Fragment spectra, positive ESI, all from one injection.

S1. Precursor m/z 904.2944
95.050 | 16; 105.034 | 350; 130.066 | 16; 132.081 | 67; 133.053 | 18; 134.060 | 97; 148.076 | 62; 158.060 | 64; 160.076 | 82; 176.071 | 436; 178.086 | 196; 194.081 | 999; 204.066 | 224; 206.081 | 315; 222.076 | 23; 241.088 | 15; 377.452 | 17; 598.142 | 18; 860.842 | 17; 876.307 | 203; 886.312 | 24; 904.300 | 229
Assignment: Unknown. RT = 4.3 min

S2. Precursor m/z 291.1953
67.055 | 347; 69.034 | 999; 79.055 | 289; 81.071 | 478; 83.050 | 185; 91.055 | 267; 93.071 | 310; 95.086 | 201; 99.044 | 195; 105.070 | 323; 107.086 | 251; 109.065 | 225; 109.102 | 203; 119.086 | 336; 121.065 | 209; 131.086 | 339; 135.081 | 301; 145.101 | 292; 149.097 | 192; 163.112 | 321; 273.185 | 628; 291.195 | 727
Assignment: Ion formula C18H27O3+; adduct and structure open. (p = 1.00). RT = 4.2 min.
Peak assignments: 291.195: C18H27O3+ precursor | 273.185: C18H25O2+ (H2O lost) | 163.112: C11H15O+ (C7H12O2 lost) | 149.097: C10H13O+ (C8H14O2 lost) | 145.101: C11H13+ (C7H14O3 lost) | 135.081: C9H11O+ (C9H16O2 lost) | 131.086: C10H11+ (C8H16O3 lost) | 121.065: C8H9O+ (C10H18O2 lost) | 119.086: C9H11+ (C9H16O3 lost) | 109.102: C8H13+ (C10H14O3 lost) | 109.065: C7H9O+ (C11H18O2 lost) | 107.086: C8H11+ (C10H16O3 lost) | 105.070: C8H9+ (C10H18O3 lost) | 99.044: C5H7O2+ (C13H20O lost) | 95.086: C7H11+ (C11H16O3 lost) | 93.071: C7H9+ (C11H18O3 lost) | 91.055: C7H7+ | 83.050: C5H7O+ | 81.071: C6H9+ | 79.055: C6H7+ | 69.034: C4H5O+ | 67.055: C5H7+

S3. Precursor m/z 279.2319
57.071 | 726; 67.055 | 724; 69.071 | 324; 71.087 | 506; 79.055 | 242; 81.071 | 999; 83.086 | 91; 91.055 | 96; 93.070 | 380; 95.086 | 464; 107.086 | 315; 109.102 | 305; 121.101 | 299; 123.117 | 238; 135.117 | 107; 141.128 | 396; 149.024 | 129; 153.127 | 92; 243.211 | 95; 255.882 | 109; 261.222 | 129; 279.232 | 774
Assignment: Ion formula C18H31O2+; adduct and structure open. (p = 1.00). RT = 4.1 min.
Peak assignments: 279.232: C18H31O2+ precursor | 261.222: C18H29O+ (H2O lost) | 243.211: C18H27+ (2 H2O lost) | 153.127: C10H17O+ (C8H14O lost) | 141.128: C9H17O+ (C9H14O lost) | 135.117: C10H15+ (C8H16O2 lost) | 123.117: C9H15+ (C9H16O2 lost) | 121.101: C9H13+ (C9H18O2 lost) | 109.102: C8H13+ (C10H18O2 lost) | 107.086: C8H11+ (C10H20O2 lost) | 95.086: C7H11+ (C11H20O2 lost) | 93.070: C7H9+ (C11H22O2 lost) | 91.055: C7H7+ (C11H24O2 lost) | 83.086: C6H11+ (C12H20O2 lost) | 81.071: C6H9+ (C12H22O2 lost) | 79.055: C6H7+ | 71.087: C5H11+ | 69.071: C5H9+ | 67.055: C5H7+ | 57.071: C4H9+

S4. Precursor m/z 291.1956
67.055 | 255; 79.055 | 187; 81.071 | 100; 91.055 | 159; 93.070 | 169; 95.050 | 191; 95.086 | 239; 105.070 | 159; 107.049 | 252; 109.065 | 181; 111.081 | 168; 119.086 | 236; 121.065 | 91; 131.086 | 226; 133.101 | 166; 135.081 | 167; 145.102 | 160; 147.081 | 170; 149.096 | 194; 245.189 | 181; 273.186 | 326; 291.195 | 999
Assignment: Ion formula C18H27O3+; adduct and structure open. (p = 1.00). RT = 4.2 min.
Peak assignments: 291.195: C18H27O3+ precursor | 273.186: C18H25O2+ (H2O lost) | 149.096: C10H13O+ (C8H14O2 lost) | 147.081: C10H11O+ (C8H16O2 lost) | 145.102: C11H13+ (C7H14O3 lost) | 135.081: C9H11O+ (C9H16O2 lost) | 133.101: C10H13+ (C8H14O3 lost) | 131.086: C10H11+ (C8H16O3 lost) | 121.065: C8H9O+ (C10H18O2 lost) | 119.086: C9H11+ (C9H16O3 lost) | 111.081: C7H11O+ (C11H16O2 lost) | 109.065: C7H9O+ (C11H18O2 lost) | 107.049: C7H7O+ (C11H20O2 lost) | 105.070: C8H9+ (C10H18O3 lost) | 95.086: C7H11+ (C11H16O3 lost) | 95.050: C6H7O+ (C12H20O2 lost) | 93.070: C7H9+ (C11H18O3 lost) | 91.055: C7H7+ | 81.071: C6H9+ | 79.055: C6H7+ | 67.055: C5H7+

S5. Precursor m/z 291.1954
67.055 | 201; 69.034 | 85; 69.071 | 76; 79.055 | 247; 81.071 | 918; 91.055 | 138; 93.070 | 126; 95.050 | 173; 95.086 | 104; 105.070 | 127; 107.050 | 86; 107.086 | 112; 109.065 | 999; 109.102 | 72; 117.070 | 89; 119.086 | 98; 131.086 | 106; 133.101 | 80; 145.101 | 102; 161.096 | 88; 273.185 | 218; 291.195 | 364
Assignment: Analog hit: FA 18:3;O2 | [M+H-H2O]+ | delta -2.0157 | -H2. (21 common, 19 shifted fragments) Ion formula C18H27O3+. Treat the relationship as a lead only. RT = 4.3 min.
Peak assignments: 291.195: C18H27O3+ precursor | 273.185: C18H25O2+ (H2O lost) | 161.096: C11H13O+ (C7H14O2 lost) | 145.101: C11H13+ (C7H14O3 lost) | 133.101: C10H13+ (C8H14O3 lost) | 131.086: C10H11+ (C8H16O3 lost) | 119.086: C9H11+ (C9H16O3 lost) | 117.070: C9H9+ (C9H18O3 lost) | 109.102: C8H13+ (C10H14O3 lost) | 109.065: C7H9O+ (C11H18O2 lost) | 107.086: C8H11+ (C10H16O3 lost) | 107.050: C7H7O+ (C11H20O2 lost) | 105.070: C8H9+ (C10H18O3 lost) | 95.086: C7H11+ (C11H16O3 lost) | 95.050: C6H7O+ (C12H20O2 lost) | 93.070: C7H9+ (C11H18O3 lost) | 91.055: C7H7+ | 81.071: C6H9+ | 79.055: C6H7+ | 69.071: C5H9+ | 69.034: C4H5O+ | 67.055: C5H7+

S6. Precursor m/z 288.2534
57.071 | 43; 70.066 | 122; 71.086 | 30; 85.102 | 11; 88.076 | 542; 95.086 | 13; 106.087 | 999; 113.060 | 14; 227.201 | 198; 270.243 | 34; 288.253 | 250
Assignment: C16H33NO3, seen as [M+H]+. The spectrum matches Lauryl diethanolamide, CCCCCCCCCCCC(=O)N(CCO)CCO (MSI level 2). The spectrum does not place double bonds or branches. (Lipids and lipid-like molecules / Fatty Acyls). RT = 4.1 min.
Peak assignments: 288.253: C16H34NO3+ precursor | 270.243: C16H32NO2+ (H2O lost) | 227.201: C14H27O2+ (C2H7NO lost) | 106.087: C4H12NO2+ (C12H22O lost) | 95.086: C7H11+ (C9H23NO3 lost) | 88.076: C4H10NO+ | 85.102: C6H13+ | 71.086: C5H11+ | 70.066: C4H8N+ | 57.071: C4H9+

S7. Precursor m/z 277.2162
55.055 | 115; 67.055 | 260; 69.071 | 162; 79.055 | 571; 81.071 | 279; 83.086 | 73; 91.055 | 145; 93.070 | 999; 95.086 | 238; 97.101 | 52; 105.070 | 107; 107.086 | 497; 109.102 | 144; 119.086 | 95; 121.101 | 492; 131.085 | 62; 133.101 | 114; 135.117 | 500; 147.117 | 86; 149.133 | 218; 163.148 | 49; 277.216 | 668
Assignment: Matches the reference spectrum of FA 18:3;O: C18H30O3, ion [M+H-H2O]+. Only the carbons, unsaturation and extra oxygens of the chain are known. Compound class: fatty acid. RT = 4.3 min.
Peak assignments: 277.216: C18H29O2+ precursor | 163.148: C12H19+ (C6H10O2 lost) | 149.133: C11H17+ (C7H12O2 lost) | 147.117: C11H15+ (C7H14O2 lost) | 135.117: C10H15+ (C8H14O2 lost) | 133.101: C10H13+ (C8H16O2 lost) | 131.085: C10H11+ (C8H18O2 lost) | 121.101: C9H13+ (C9H16O2 lost) | 119.086: C9H11+ (C9H18O2 lost) | 109.102: C8H13+ (C10H16O2 lost) | 107.086: C8H11+ (C10H18O2 lost) | 105.070: C8H9+ (C10H20O2 lost) | 97.101: C7H13+ (C11H16O2 lost) | 95.086: C7H11+ (C11H18O2 lost) | 93.070: C7H9+ (C11H20O2 lost) | 91.055: C7H7+ (C11H22O2 lost) | 83.086: C6H11+ (C12H18O2 lost) | 81.071: C6H9+ (C12H20O2 lost) | 79.055: C6H7+ (C12H22O2 lost) | 69.071: C5H9+ | 67.055: C5H7+ | 55.055: C4H7+

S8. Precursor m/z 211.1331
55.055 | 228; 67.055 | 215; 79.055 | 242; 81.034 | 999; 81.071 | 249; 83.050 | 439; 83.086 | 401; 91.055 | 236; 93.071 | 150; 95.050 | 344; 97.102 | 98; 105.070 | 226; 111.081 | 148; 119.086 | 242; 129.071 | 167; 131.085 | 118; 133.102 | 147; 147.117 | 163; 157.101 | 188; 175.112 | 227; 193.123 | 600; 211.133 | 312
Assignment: Ion formula C12H19O3+; adduct and structure open. (p = 1.00). RT = 4.2 min.
Peak assignments: 211.133: C12H19O3+ precursor | 193.123: C12H17O2+ (H2O lost) | 175.112: C12H15O+ (2 H2O lost) | 157.101: C12H13+ (3 H2O lost) | 147.117: C11H15+ (CH2O2 + H2O lost) | 133.102: C10H13+ (C2H6O3 lost) | 131.085: C10H11+ (C2H8O3 lost) | 129.071: C10H9+ (C2H10O3 lost) | 119.086: C9H11+ (C3H8O3 lost) | 111.081: C7H11O+ (C5H8O2 lost) | 105.070: C8H9+ (C4H10O3 lost) | 97.102: C7H13+ (C5H6O3 lost) | 95.050: C6H7O+ (C6H12O2 lost) | 93.071: C7H9+ (C5H10O3 lost) | 91.055: C7H7+ (C5H12O3 lost) | 83.086: C6H11+ (C6H8O3 lost) | 83.050: C5H7O+ (C7H12O2 lost) | 81.071: C6H9+ (C6H10O3 lost) | 81.034: C5H5O+ (C7H14O2 lost) | 79.055: C6H7+ (C6H12O3 lost) | 67.055: C5H7+ (C7H12O3 lost) | 55.055: C4H7+ (C8H12O3 lost)

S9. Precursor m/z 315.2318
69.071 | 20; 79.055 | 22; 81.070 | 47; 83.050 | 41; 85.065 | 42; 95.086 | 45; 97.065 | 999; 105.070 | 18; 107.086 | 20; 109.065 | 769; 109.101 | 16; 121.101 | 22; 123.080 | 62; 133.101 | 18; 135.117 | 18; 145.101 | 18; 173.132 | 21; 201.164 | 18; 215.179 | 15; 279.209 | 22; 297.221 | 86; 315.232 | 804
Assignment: progesterone, C21H30O2, [M+H]+, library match (level 2). SMILES C12CCC3(C)C(C(C)=O)CCC3C1CCC1=CC(=O)CCC12C Could also be CC(=O)C1CCC2C3CC=C4CC(=O)CCC4(C)C3CCC12C. Compound class: Lipids and lipid-like molecules > Steroids and steroid derivatives. RT = 4.1 min.
Peak assignments: 315.232: C21H31O2+ precursor | 201.164: C15H21+ (C6H10O2 lost) | 145.101: C11H13+ (C10H18O2 lost) | 135.117: C10H15+ (C11H16O2 lost) | 133.101: C10H13+ (C11H18O2 lost) | 123.080: C8H11O+ (C13H20O lost) | 121.101: C9H13+ (C12H18O2 lost) | 109.065: C7H9O+ | 107.086: C8H11+ | 105.070: C8H9+ | 97.065: C6H9O+ | 95.086: C7H11+ | 85.065: C5H9O+ | 83.050: C5H7O+ | 81.070: C6H9+ | 79.055: C6H7+ | 69.071: C5H9+

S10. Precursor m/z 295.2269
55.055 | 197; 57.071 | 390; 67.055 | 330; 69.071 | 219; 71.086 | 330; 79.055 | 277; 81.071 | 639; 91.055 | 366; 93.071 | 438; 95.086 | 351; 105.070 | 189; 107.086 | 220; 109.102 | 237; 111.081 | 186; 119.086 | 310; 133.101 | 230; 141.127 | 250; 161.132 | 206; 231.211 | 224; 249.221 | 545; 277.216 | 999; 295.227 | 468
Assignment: Likely formula C18H30O3 ([M+H]+, ion C18H31O3+). (p = 0.86). RT = 4.1 min.
Peak assignments: 295.227: C18H31O3+ precursor | 277.216: C18H29O2+ (H2O lost) | 249.221: C17H29O+ (CH2O2 lost) | 231.211: C17H27+ (CH2O2 + H2O lost) | 161.132: C12H17+ (C6H14O3 lost) | 141.127: C9H17O+ (C9H14O2 lost) | 133.101: C10H13+ (C8H18O3 lost) | 119.086: C9H11+ (C9H20O3 lost) | 111.081: C7H11O+ (C11H20O2 lost) | 109.102: C8H13+ (C10H18O3 lost) | 107.086: C8H11+ (C10H20O3 lost) | 105.070: C8H9+ (C10H22O3 lost) | 95.086: C7H11+ | 93.071: C7H9+ | 91.055: C7H7+ | 81.071: C6H9+ | 79.055: C6H7+ | 71.086: C5H11+ | 69.071: C5H9+ | 67.055: C5H7+ | 57.071: C4H9+ | 55.055: C4H7+

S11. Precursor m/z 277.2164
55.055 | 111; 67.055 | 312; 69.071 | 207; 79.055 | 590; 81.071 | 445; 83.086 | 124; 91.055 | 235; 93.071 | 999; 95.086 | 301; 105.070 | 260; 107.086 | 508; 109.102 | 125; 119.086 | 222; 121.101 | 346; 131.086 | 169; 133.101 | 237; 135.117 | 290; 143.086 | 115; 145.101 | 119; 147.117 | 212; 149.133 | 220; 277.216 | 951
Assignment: Ion formula C18H29O2+; adduct and structure open. (p = 1.00). RT = 4.2 min.
Peak assignments: 277.216: C18H29O2+ precursor | 149.133: C11H17+ (C7H12O2 lost) | 147.117: C11H15+ (C7H14O2 lost) | 145.101: C11H13+ (C7H16O2 lost) | 143.086: C11H11+ (C7H18O2 lost) | 135.117: C10H15+ (C8H14O2 lost) | 133.101: C10H13+ (C8H16O2 lost) | 131.086: C10H11+ (C8H18O2 lost) | 121.101: C9H13+ (C9H16O2 lost) | 119.086: C9H11+ (C9H18O2 lost) | 109.102: C8H13+ (C10H16O2 lost) | 107.086: C8H11+ (C10H18O2 lost) | 105.070: C8H9+ (C10H20O2 lost) | 95.086: C7H11+ (C11H18O2 lost) | 93.071: C7H9+ (C11H20O2 lost) | 91.055: C7H7+ (C11H22O2 lost) | 83.086: C6H11+ (C12H18O2 lost) | 81.071: C6H9+ (C12H20O2 lost) | 79.055: C6H7+ (C12H22O2 lost) | 69.071: C5H9+ | 67.055: C5H7+ | 55.055: C4H7+

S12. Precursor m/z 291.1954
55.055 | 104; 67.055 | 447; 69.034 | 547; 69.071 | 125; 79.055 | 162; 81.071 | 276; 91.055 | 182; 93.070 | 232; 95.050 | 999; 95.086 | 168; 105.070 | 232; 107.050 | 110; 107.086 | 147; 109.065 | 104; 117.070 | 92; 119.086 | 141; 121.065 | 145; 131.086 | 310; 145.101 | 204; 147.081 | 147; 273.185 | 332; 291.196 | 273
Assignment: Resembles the [M+H-H2O]+ spectrum of FA 18:3;O2 (m/z 293.2111); the precursor differs by -H2. (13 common, 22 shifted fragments) That gives C18H27O3+. The link is tentative. RT = 4.3 min.
Peak assignments: 291.196: C18H27O3+ precursor | 273.185: C18H25O2+ (H2O lost) | 147.081: C10H11O+ (C8H16O2 lost) | 145.101: C11H13+ (C7H14O3 lost) | 131.086: C10H11+ (C8H16O3 lost) | 121.065: C8H9O+ (C10H18O2 lost) | 119.086: C9H11+ (C9H16O3 lost) | 117.070: C9H9+ (C9H18O3 lost) | 109.065: C7H9O+ (C11H18O2 lost) | 107.086: C8H11+ (C10H16O3 lost) | 107.050: C7H7O+ (C11H20O2 lost) | 105.070: C8H9+ (C10H18O3 lost) | 95.086: C7H11+ (C11H16O3 lost) | 95.050: C6H7O+ (C12H20O2 lost) | 93.070: C7H9+ (C11H18O3 lost) | 91.055: C7H7+ | 81.071: C6H9+ | 79.055: C6H7+ | 69.071: C5H9+ | 69.034: C4H5O+ | 67.055: C5H7+ | 55.055: C4H7+

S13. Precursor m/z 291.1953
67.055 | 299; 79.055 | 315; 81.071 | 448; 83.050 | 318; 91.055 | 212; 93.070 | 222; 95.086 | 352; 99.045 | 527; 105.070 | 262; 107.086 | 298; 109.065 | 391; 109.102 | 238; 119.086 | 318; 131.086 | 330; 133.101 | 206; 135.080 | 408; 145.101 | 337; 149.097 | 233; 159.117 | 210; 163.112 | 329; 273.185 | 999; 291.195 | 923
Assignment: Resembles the [M+H-2H2O]+ spectrum of FA 18:2;O3 (m/z 293.2111); the precursor differs by -H2. (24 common, 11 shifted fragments) Ion formula C18H27O3+. The scaffold is a hypothesis. RT = 4.1 min.
Peak assignments: 291.195: C18H27O3+ precursor | 273.185: C18H25O2+ (H2O lost) | 163.112: C11H15O+ (C7H12O2 lost) | 159.117: C12H15+ (C6H12O3 lost) | 149.097: C10H13O+ (C8H14O2 lost) | 145.101: C11H13+ (C7H14O3 lost) | 135.080: C9H11O+ (C9H16O2 lost) | 133.101: C10H13+ (C8H14O3 lost) | 131.086: C10H11+ (C8H16O3 lost) | 119.086: C9H11+ (C9H16O3 lost) | 109.102: C8H13+ (C10H14O3 lost) | 109.065: C7H9O+ (C11H18O2 lost) | 107.086: C8H11+ (C10H16O3 lost) | 105.070: C8H9+ (C10H18O3 lost) | 95.086: C7H11+ (C11H16O3 lost) | 93.070: C7H9+ (C11H18O3 lost) | 91.055: C7H7+ | 81.071: C6H9+ | 79.055: C6H7+ | 67.055: C5H7+

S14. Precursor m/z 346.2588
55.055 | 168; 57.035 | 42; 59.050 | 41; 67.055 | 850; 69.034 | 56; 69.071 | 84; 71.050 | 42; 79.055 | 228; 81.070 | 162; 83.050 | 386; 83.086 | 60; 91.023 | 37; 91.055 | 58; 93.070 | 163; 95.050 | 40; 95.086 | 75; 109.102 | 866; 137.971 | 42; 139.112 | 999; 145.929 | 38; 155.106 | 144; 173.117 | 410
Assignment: Likely formula C18H32O5 ([M+NH4]+, ion C18H36NO5+). (p = 0.98). RT = 4.3 min.
Peak assignments: 173.117: C9H17O3+ (C9H19NO2 lost) | 155.106: C9H15O2+ (C9H21NO3 lost) | 139.112: C9H15O+ | 109.102: C8H13+ | 95.086: C7H11+ | 93.070: C7H9+ | 91.055: C7H7+ | 83.086: C6H11+ | 83.050: C5H7O+ | 81.070: C6H9+ | 79.055: C6H7+ | 71.050: C4H7O+ | 69.071: C5H9+ | 69.034: C4H5O+ | 67.055: C5H7+ | 59.050: C3H7O+ | 57.035: C3H5O+ | 55.055: C4H7+

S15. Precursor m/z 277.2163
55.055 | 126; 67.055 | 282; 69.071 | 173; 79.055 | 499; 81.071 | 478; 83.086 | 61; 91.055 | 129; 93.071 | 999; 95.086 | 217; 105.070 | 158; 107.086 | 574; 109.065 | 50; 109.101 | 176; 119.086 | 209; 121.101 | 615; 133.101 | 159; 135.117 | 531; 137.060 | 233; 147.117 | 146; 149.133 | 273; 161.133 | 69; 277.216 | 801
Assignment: Ion formula C18H29O2+; adduct and structure open. Class: Fatty Acyls. (p = 1.00). RT = 4.2 min.
Peak assignments: 277.216: C18H29O2+ precursor | 161.133: C12H17+ (C6H12O2 lost) | 149.133: C11H17+ (C7H12O2 lost) | 147.117: C11H15+ (C7H14O2 lost) | 137.060: C8H9O2+ (C10H20 lost) | 135.117: C10H15+ (C8H14O2 lost) | 133.101: C10H13+ (C8H16O2 lost) | 121.101: C9H13+ (C9H16O2 lost) | 119.086: C9H11+ (C9H18O2 lost) | 109.101: C8H13+ (C10H16O2 lost) | 109.065: C7H9O+ (C11H20O lost) | 107.086: C8H11+ (C10H18O2 lost) | 105.070: C8H9+ (C10H20O2 lost) | 95.086: C7H11+ (C11H18O2 lost) | 93.071: C7H9+ (C11H20O2 lost) | 91.055: C7H7+ (C11H22O2 lost) | 83.086: C6H11+ (C12H18O2 lost) | 81.071: C6H9+ (C12H20O2 lost) | 79.055: C6H7+ (C12H22O2 lost) | 69.071: C5H9+ | 67.055: C5H7+ | 55.055: C4H7+

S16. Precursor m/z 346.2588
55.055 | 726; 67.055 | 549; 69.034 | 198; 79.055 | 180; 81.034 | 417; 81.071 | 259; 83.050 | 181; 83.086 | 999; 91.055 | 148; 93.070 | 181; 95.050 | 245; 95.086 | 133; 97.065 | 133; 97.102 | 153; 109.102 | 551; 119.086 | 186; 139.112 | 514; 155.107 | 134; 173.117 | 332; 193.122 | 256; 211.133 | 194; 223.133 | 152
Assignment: Likely formula C18H32O5 ([M+NH4]+, ion C18H36NO5+). (p = 0.99). RT = 4.3 min.
Peak assignments: 173.117: C9H17O3+ (C9H19NO2 lost) | 155.107: C9H15O2+ (C9H21NO3 lost) | 139.112: C9H15O+ | 119.086: C9H11+ | 109.102: C8H13+ | 97.102: C7H13+ | 97.065: C6H9O+ | 95.086: C7H11+ | 95.050: C6H7O+ | 93.070: C7H9+ | 91.055: C7H7+ | 83.086: C6H11+ | 83.050: C5H7O+ | 81.071: C6H9+ | 81.034: C5H5O+ | 79.055: C6H7+ | 69.034: C4H5O+ | 67.055: C5H7+ | 55.055: C4H7+

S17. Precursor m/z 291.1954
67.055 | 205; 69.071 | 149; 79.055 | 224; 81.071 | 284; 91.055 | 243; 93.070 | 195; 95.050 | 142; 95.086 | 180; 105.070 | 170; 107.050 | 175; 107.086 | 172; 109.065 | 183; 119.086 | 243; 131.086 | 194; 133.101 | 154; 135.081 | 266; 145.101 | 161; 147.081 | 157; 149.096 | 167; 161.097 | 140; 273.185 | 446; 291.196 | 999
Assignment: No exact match. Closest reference: FA 18:3;O2 ([M+H-H2O]+ 293.2111), shifted by -2.0157 (-H2). (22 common, 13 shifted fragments) Ion formula C18H27O3+. The scaffold is a hypothesis. RT = 4.1 min.
Peak assignments: 291.196: C18H27O3+ precursor | 273.185: C18H25O2+ (H2O lost) | 161.097: C11H13O+ (C7H14O2 lost) | 149.096: C10H13O+ (C8H14O2 lost) | 147.081: C10H11O+ (C8H16O2 lost) | 145.101: C11H13+ (C7H14O3 lost) | 135.081: C9H11O+ (C9H16O2 lost) | 133.101: C10H13+ (C8H14O3 lost) | 131.086: C10H11+ (C8H16O3 lost) | 119.086: C9H11+ (C9H16O3 lost) | 109.065: C7H9O+ (C11H18O2 lost) | 107.086: C8H11+ (C10H16O3 lost) | 107.050: C7H7O+ (C11H20O2 lost) | 105.070: C8H9+ (C10H18O3 lost) | 95.086: C7H11+ (C11H16O3 lost) | 95.050: C6H7O+ (C12H20O2 lost) | 93.070: C7H9+ (C11H18O3 lost) | 91.055: C7H7+ | 81.071: C6H9+ | 79.055: C6H7+ | 69.071: C5H9+ | 67.055: C5H7+

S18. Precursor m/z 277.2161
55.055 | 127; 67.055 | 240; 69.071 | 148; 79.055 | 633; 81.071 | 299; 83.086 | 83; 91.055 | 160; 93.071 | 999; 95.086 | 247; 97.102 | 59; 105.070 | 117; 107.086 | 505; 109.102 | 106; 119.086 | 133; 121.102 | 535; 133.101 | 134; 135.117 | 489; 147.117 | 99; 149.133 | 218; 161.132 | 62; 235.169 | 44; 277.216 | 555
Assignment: Ion formula C18H29O2+; adduct and structure open. (p = 1.00). RT = 4.3 min.
Peak assignments: 277.216: C18H29O2+ precursor | 235.169: C15H23O2+ (C3H6 lost) | 161.132: C12H17+ (C6H12O2 lost) | 149.133: C11H17+ (C7H12O2 lost) | 147.117: C11H15+ (C7H14O2 lost) | 135.117: C10H15+ (C8H14O2 lost) | 133.101: C10H13+ (C8H16O2 lost) | 121.102: C9H13+ (C9H16O2 lost) | 119.086: C9H11+ (C9H18O2 lost) | 109.102: C8H13+ (C10H16O2 lost) | 107.086: C8H11+ (C10H18O2 lost) | 105.070: C8H9+ (C10H20O2 lost) | 97.102: C7H13+ (C11H16O2 lost) | 95.086: C7H11+ (C11H18O2 lost) | 93.071: C7H9+ (C11H20O2 lost) | 91.055: C7H7+ (C11H22O2 lost) | 83.086: C6H11+ (C12H18O2 lost) | 81.071: C6H9+ (C12H20O2 lost) | 79.055: C6H7+ (C12H22O2 lost) | 69.071: C5H9+ | 67.055: C5H7+ | 55.055: C4H7+

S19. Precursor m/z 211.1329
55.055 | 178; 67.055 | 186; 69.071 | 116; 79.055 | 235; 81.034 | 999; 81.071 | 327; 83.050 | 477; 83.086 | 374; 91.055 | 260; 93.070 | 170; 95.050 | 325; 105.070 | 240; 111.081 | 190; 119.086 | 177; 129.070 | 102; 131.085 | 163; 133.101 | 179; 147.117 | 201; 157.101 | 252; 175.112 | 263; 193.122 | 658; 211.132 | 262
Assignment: Ion formula C12H19O3+; adduct and structure open. (p = 1.00). RT = 4.1 min.
Peak assignments: 211.132: C12H19O3+ precursor | 193.122: C12H17O2+ (H2O lost) | 175.112: C12H15O+ (2 H2O lost) | 157.101: C12H13+ (3 H2O lost) | 147.117: C11H15+ (CH2O2 + H2O lost) | 133.101: C10H13+ (C2H6O3 lost) | 131.085: C10H11+ (C2H8O3 lost) | 129.070: C10H9+ (C2H10O3 lost) | 119.086: C9H11+ (C3H8O3 lost) | 111.081: C7H11O+ (C5H8O2 lost) | 105.070: C8H9+ (C4H10O3 lost) | 95.050: C6H7O+ (C6H12O2 lost) | 93.070: C7H9+ (C5H10O3 lost) | 91.055: C7H7+ (C5H12O3 lost) | 83.086: C6H11+ (C6H8O3 lost) | 83.050: C5H7O+ (C7H12O2 lost) | 81.071: C6H9+ (C6H10O3 lost) | 81.034: C5H5O+ (C7H14O2 lost) | 79.055: C6H7+ (C6H12O3 lost) | 69.071: C5H9+ (C7H10O3 lost) | 67.055: C5H7+ (C7H12O3 lost) | 55.055: C4H7+ (C8H12O3 lost)

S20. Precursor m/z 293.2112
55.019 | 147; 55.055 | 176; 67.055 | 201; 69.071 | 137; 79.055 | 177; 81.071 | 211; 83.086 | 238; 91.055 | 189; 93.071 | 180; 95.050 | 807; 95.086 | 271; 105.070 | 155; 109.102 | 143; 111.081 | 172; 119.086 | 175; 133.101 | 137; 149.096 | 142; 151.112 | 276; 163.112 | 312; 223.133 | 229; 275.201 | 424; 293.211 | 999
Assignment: Ion formula C18H29O3+; adduct and structure open. (p = 1.00). RT = 4.1 min.
Peak assignments: 293.211: C18H29O3+ precursor | 275.201: C18H27O2+ (H2O lost) | 223.133: C13H19O3+ (C5H10 lost) | 163.112: C11H15O+ (C7H14O2 lost) | 151.112: C10H15O+ (C8H14O2 lost) | 149.096: C10H13O+ (C8H16O2 lost) | 133.101: C10H13+ (C8H16O3 lost) | 119.086: C9H11+ (C9H18O3 lost) | 111.081: C7H11O+ (C11H18O2 lost) | 109.102: C8H13+ (C10H16O3 lost) | 105.070: C8H9+ (C10H20O3 lost) | 95.086: C7H11+ (C11H18O3 lost) | 95.050: C6H7O+ (C12H22O2 lost) | 93.071: C7H9+ | 91.055: C7H7+ | 83.086: C6H11+ | 81.071: C6H9+ | 79.055: C6H7+ | 69.071: C5H9+ | 67.055: C5H7+ | 55.055: C4H7+ | 55.019: C3H3O+

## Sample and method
Organism: Carissa bispinosa
MS platform: Q Exactive
Run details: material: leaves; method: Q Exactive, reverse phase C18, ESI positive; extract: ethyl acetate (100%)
Project: sdiv ecometabolomics toydataset
